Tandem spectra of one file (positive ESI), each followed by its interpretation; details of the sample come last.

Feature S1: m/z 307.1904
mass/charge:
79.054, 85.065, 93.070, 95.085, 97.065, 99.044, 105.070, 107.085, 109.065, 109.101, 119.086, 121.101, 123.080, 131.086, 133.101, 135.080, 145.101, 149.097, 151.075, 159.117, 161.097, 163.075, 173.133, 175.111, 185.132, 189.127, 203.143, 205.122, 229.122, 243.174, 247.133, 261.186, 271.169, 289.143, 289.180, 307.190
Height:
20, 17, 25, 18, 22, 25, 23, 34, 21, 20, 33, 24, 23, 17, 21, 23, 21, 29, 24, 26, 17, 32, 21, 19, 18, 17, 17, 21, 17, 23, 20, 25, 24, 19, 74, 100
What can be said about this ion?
Fragment formulas: 289.180 C18H25O3+, 107.085 C8H11+. The ion is C18H27O4+. Eluted at 8.7 min.

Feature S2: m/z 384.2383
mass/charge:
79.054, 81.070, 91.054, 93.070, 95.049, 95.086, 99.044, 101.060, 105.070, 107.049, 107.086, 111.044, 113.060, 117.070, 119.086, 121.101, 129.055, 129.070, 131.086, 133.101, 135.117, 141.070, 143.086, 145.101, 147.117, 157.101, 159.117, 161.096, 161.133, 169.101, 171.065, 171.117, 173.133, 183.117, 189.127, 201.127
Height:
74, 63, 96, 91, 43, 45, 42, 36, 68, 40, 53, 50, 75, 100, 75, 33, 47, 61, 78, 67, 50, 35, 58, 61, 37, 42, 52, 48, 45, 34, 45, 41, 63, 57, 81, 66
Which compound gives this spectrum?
Assigned ions: 117.070 C9H9+, 93.070 C7H9+, 91.054 C7H7+. Ion C20H34NO6+, likely [M+NH4]+ of C20H30O6; structure open. Eluted at 8.7 min.

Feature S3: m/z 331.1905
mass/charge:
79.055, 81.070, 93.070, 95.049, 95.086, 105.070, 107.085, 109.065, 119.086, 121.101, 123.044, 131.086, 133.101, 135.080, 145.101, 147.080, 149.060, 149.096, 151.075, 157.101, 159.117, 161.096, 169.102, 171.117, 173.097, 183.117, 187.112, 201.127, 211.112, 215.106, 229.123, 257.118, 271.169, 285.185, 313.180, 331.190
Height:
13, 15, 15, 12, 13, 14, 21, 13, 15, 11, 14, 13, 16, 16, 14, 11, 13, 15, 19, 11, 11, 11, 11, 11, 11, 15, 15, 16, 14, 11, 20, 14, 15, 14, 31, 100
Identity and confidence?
Fragment formulas: 313.180 C20H25O3+, 107.085 C8H11+. The ion is C20H27O4+. Eluted at 8.7 min.

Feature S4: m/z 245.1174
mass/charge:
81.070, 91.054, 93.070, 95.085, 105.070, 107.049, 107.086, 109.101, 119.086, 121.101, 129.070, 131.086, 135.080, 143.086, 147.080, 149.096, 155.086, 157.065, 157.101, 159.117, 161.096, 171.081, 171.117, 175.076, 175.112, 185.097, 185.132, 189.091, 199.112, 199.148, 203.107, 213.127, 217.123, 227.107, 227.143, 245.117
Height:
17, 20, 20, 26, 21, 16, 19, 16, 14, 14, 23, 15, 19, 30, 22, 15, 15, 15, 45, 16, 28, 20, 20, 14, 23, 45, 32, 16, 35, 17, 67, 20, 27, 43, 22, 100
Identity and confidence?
Assigned ions: 227.107 C15H15O2+, 203.107 C13H15O2+, 199.112 C14H15O+, 185.097 C13H13O+, 157.101 C12H13+, 143.086 C11H11+. The ion is C15H17O3+. Eluted at 8.7 min.

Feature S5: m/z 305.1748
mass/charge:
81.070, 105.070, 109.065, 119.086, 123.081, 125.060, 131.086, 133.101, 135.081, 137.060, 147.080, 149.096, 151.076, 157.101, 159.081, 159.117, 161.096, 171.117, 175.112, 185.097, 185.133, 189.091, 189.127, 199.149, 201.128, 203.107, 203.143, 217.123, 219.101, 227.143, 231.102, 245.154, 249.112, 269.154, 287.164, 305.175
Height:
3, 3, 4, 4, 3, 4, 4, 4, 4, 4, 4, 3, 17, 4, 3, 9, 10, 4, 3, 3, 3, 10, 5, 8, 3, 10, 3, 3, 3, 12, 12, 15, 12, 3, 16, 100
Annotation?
Main product ions: 287.164 C18H23O3+, 151.076 C9H11O2+. The ion is C18H25O4+. Eluted at 8.8 min.

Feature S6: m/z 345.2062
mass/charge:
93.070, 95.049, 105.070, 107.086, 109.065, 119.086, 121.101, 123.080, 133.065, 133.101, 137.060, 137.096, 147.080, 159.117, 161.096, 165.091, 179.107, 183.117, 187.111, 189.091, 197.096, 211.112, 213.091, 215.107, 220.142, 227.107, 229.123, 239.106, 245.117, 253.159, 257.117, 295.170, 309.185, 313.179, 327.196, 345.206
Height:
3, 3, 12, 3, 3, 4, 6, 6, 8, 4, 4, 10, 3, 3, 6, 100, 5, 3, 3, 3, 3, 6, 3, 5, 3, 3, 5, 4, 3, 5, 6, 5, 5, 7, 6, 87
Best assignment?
Main product ions: 313.179 C20H25O3+, 211.112 C15H15O+, 165.091 C10H13O2+, 137.096 C9H13O+, 133.065 C9H9O+, 105.070 C8H9+. The ion is C21H29O4+. Eluted at 8.8 min.

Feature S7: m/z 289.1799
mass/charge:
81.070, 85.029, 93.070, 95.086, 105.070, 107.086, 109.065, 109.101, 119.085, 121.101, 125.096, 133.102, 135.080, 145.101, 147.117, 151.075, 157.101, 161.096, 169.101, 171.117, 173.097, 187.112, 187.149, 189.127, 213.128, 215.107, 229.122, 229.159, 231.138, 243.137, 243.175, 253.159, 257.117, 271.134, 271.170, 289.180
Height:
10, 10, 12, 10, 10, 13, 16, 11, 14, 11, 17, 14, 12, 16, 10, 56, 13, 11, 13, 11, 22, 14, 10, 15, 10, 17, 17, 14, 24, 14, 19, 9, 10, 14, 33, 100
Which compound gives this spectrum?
Fragment formulas: 271.170 C18H23O2+, 231.138 C15H19O2+, 173.097 C12H13O+, 151.075 C9H11O2+. The ion is C18H25O3+. Eluted at 8.8 min.

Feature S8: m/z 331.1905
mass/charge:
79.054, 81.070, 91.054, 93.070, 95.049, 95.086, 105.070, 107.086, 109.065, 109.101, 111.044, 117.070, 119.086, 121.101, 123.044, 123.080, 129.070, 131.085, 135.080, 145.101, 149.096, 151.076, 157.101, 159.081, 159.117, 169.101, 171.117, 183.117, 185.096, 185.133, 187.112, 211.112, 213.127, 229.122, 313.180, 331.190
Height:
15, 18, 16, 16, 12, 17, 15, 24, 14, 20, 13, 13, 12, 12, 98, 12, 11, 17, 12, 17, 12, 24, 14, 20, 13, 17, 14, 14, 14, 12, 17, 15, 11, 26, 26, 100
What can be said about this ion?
Fragments: 313.180 C20H25O3+, 229.122 C15H17O2+, 123.044 C7H7O2+, 107.086 C8H11+. The ion is C20H27O4+. Eluted at 8.8 min.

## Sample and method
Source given for the study: Ocean Environmental Samples
Instrument: Q Exactive
Method: Q Exactive
Project: 220420 EcoHABMBARI0421 EnvMetabOrbi
Repository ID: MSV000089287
